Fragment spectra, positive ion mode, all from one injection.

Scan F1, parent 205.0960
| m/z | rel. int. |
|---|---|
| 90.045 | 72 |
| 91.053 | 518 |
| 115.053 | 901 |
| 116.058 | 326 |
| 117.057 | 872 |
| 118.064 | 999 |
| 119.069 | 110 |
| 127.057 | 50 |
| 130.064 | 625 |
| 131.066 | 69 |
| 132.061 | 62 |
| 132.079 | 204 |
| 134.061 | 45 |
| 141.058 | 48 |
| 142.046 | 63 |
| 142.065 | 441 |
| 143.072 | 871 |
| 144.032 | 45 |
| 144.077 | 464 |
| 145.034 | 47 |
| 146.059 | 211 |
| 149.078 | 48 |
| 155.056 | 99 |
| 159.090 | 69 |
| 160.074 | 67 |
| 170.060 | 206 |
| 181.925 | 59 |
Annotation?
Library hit: Tryptophan; C11H12N2O2; [M+H]+; NC(Cc1c[nH]c2ccccc12)C(=O)O. Retention 2.3 min.

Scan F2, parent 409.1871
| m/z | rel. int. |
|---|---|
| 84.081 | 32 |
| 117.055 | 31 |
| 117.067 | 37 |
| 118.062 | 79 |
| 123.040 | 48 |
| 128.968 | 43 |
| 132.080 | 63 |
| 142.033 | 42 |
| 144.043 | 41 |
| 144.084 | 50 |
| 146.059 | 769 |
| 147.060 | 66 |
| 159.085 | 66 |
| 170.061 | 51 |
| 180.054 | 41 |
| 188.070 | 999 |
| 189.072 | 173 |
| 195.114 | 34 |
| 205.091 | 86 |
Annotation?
Composition C22H25N4O4+; not identified further. Retention 2.3 min.
Candidates for C11H12N2O2 [2M+H]+, with the chance of each: Tryptophan, NC(Cc1c[nH]c2ccccc12)C(=O)O: 0.30; none of these: 0.70

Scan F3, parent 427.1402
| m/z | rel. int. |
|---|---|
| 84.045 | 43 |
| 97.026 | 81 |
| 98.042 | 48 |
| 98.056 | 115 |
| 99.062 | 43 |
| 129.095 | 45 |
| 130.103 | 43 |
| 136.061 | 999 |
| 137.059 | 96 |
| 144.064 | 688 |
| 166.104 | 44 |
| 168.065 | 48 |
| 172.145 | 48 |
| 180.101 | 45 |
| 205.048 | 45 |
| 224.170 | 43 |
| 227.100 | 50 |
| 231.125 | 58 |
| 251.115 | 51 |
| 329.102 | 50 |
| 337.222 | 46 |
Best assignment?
Likely formula C16H22N6O6S ([M+H]+, ion C16H23N6O6S+). Class: 5'-deoxyribonucleosides. Retention 2.5 min.
Candidates for C16H22N6O6S [M+H]+, with the chance of each: CC(=O)NC(CCSCC1OC(n2cnc3c(N)ncnc32)C(O)C1O)C(=O)O (in silico): 0.21; none of these: 0.79

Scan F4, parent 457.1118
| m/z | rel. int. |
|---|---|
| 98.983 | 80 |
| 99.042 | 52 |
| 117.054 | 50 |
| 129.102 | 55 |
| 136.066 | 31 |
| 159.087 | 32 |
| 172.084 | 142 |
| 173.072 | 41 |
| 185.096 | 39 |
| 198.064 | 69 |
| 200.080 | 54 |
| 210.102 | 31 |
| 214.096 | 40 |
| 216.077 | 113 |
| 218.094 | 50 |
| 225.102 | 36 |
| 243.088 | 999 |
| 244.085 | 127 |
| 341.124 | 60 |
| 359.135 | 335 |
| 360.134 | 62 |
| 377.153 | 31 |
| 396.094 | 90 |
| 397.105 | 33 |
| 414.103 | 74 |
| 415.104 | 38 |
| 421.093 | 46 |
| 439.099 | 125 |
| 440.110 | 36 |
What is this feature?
Formula C17H21N4O9P, ion [M+H]+. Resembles flavin mononucleotide (Cc1cc2nc3c(O)nc(=O)nc-3n(CC(O)C(O)C(O)COP(=O)(O)O)c2cc1C) but not peak for peak; possibly an isomer. Retention 3.0 min.

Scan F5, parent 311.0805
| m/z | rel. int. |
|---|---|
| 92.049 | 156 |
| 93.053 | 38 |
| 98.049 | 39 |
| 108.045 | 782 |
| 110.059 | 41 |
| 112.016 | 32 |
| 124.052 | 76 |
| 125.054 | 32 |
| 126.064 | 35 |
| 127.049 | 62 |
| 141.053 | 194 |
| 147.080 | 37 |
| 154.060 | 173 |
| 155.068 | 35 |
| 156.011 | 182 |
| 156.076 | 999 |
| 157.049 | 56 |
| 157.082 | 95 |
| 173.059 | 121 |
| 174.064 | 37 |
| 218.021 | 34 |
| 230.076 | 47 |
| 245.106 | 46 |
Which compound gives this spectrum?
Level 3: C12H14N4O4S | [M+H]+ | Sulfadimethoxine or isomer | COc1cc(NS(=O)(=O)c2ccc(N)cc2)nc(OC)n1 The spectrum does not separate it from Sulfadoxine (COc1ncnc(NS(=O)(=O)c2ccc(N)cc2)c1OC). Retention 4.3 min.

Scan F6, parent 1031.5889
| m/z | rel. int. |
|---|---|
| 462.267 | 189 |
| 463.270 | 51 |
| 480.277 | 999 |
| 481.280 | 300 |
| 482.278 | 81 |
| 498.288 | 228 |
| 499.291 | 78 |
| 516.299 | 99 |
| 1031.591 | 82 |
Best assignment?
Composition C52H91N2O14S2+; not identified further. Retention 4.3 min.

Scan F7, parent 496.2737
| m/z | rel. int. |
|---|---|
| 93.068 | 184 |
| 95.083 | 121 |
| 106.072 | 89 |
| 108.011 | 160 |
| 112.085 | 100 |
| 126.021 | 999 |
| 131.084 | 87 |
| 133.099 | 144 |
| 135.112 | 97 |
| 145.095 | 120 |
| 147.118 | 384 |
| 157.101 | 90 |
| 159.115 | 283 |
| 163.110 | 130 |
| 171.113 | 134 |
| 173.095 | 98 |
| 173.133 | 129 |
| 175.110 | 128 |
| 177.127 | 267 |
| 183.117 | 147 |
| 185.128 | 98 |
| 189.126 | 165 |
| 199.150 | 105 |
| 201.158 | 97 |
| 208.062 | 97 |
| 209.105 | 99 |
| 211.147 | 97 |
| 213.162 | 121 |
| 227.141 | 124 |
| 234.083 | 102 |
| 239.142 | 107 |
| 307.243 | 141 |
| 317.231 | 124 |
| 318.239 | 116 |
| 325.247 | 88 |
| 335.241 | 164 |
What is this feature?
Composition C26H42NO6S+; not identified further. Retention 4.5 min.

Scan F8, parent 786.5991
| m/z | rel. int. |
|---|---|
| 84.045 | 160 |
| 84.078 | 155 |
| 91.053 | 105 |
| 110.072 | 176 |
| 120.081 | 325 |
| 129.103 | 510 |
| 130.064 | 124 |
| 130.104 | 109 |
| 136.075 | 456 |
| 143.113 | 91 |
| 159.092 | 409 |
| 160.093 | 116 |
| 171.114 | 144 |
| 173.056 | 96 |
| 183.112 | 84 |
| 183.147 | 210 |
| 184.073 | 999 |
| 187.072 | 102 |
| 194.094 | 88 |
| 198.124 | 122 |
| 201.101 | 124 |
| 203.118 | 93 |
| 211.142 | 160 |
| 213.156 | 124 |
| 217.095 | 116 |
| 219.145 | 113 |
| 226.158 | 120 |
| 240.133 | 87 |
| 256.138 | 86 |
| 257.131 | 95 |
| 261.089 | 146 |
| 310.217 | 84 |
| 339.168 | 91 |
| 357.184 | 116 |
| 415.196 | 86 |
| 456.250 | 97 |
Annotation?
Level 3: PC 36:2 | C44H84NO8P | [M+H]+. Retention 5.9 min.

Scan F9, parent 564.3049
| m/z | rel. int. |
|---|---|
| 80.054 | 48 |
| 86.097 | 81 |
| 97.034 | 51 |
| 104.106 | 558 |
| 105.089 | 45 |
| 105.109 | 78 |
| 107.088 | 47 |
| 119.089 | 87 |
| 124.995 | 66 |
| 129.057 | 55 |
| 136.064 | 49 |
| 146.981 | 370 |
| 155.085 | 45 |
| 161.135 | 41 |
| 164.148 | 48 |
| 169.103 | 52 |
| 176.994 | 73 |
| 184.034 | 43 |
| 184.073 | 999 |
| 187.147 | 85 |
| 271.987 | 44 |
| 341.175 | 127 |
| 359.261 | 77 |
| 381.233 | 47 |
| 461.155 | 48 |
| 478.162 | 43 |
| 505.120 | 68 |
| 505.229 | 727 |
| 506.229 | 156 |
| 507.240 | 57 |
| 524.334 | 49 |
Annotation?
Composition C28H48NNaO7P+; not identified further. Class: Glycerophospholipids. Retention 6.2 min.

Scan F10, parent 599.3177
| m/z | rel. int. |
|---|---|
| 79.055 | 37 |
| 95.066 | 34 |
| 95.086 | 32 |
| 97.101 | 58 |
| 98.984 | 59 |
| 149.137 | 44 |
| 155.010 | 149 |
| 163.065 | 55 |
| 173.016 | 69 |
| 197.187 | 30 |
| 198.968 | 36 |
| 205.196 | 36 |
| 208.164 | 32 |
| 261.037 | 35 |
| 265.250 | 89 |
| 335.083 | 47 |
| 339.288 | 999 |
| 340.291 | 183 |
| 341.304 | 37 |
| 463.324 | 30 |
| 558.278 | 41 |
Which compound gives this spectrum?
Likely formula C27H51O12P ([M+H]+, ion C27H52O12P+). Class: Glycerophospholipids. Retention 6.6 min.

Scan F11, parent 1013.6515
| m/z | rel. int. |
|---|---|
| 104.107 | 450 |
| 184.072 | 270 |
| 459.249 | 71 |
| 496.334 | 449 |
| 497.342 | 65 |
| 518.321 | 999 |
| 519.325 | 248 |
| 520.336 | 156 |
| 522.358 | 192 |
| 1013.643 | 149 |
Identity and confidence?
Composition C48H100N2NaO14P2+; not identified further. Class: Glycerophospholipids. Retention 6.7 min.

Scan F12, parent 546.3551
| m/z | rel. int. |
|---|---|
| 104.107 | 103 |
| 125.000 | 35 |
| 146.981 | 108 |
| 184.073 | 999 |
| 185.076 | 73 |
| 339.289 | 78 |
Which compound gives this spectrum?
Likely formula C28H52NO7P ([M+H]+, ion C28H53NO7P+). Retention 6.7 min.

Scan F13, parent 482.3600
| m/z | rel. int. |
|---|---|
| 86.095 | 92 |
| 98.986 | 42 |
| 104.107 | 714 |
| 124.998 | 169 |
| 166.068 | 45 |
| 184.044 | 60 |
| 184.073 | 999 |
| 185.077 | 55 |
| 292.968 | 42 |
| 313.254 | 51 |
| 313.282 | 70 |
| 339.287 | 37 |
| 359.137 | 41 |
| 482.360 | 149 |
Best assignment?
C24H52NO6P, seen as [M+H]+: LPC O-16:0. The spectrum gives chain length, not branching or attachment site. Retention 6.9 min.

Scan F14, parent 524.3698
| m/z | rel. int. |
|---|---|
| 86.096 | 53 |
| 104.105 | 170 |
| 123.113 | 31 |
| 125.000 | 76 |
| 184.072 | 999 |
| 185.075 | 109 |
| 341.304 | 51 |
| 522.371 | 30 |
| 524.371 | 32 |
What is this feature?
Composition C26H55NO7P+; not identified further. Class: Glycerophospholipids. Retention 7.7 min.

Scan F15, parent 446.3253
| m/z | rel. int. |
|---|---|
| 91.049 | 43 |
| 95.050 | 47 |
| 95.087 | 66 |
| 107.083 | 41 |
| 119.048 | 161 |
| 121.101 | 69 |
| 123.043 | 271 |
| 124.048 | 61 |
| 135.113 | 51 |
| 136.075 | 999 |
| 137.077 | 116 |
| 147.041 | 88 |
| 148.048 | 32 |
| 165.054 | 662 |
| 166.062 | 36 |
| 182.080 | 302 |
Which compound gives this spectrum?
Composition C27H44NO4+; not identified further. Retention 7.9 min.

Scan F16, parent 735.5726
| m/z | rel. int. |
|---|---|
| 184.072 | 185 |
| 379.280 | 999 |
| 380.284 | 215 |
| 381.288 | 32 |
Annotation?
Composition C42H80NaO8+; not identified further. Class: Glycerolipids. Retention 8.3 min.

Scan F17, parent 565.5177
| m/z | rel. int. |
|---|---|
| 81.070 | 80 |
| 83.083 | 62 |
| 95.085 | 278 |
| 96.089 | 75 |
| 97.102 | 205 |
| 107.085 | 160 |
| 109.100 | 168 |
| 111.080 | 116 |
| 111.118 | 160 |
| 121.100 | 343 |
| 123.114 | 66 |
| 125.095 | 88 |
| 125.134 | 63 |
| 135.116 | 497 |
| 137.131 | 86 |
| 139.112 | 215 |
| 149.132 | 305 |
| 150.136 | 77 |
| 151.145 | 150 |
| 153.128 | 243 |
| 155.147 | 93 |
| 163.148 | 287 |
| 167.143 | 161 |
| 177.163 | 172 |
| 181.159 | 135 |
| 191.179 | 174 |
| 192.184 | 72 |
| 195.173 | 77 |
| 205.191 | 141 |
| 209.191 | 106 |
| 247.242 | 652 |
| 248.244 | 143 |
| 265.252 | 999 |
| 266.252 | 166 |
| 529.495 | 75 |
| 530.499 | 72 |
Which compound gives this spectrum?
Composition C36H69O4+; not identified further. Retention 8.8 min.

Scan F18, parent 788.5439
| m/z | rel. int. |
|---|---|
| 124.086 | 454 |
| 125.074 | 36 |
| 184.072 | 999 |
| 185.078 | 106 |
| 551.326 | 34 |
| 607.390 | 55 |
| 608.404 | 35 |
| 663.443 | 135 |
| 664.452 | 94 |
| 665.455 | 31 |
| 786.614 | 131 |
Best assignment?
Best ion formula, uncertain: C42H79NO10P+. Retention 11.8 min.

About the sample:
Sample origin: Mus musculus
Acquired on: maXis
Treatment: antibiotics and bile acid gavage
Material: liver
Project: Antibiotic Mice Liver data
